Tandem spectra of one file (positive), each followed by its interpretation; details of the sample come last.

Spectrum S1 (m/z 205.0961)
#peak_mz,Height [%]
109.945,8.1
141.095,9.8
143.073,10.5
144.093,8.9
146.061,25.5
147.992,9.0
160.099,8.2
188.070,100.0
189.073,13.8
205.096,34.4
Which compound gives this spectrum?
Composition C11H13N2O2+; not identified further. Estimated probability 0.99. Observed at 60 s.
Chance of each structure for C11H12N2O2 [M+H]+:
- 0.12 Tryptophan, NC(Cc1c[nH]c2ccccc12)C(=O)O
- 0.88 not listed
Peak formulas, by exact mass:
- 205.096 C11H13N2O2+ (precursor)
- 188.070 C11H10NO2+ (NH3 lost)
- 146.061 C9H8NO+ (C2H5NO lost)

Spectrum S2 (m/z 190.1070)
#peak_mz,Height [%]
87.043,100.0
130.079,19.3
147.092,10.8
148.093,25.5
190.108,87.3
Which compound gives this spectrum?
Composition C8H16NO4+; not identified further. Estimated probability 0.95. Observed at 474 s.
Peak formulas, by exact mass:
- 190.108 C8H16NO4+ (precursor)
- 87.043 C4H7O2+ (C4H9NO2 lost)

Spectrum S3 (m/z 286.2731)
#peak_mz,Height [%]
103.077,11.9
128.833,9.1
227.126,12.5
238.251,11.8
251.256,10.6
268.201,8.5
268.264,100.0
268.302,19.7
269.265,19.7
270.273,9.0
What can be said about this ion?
Composition C17H36NO2+; not identified further. Estimated probability 0.98. Observed at 317 s.
Peak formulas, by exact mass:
- 268.264 C17H34NO+ (H2O lost)
- 238.251 C16H32N+ (CH4O2 lost)

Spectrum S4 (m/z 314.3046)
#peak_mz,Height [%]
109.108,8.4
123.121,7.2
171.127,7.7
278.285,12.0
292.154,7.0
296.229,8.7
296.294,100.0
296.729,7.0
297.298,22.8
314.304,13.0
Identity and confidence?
Composition C19H40NO2+; not identified further. Estimated probability 0.96. Observed at 352 s.
Peak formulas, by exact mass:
- 314.304 C19H40NO2+ (precursor)
- 296.294 C19H38NO+ (H2O lost)
- 278.285 C19H36N+ (2 H2O lost)

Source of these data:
Species: Homo sapiens
Mass spectrometer: maXis
Study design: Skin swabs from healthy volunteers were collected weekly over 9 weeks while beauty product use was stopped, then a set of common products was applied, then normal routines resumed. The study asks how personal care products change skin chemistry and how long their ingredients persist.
Method: C18 positive ESI, maXis Q-TOF
Treatment: personal products before study
Material: skin swab, Foot
Time: week 0
Clinical group: healthy
Study: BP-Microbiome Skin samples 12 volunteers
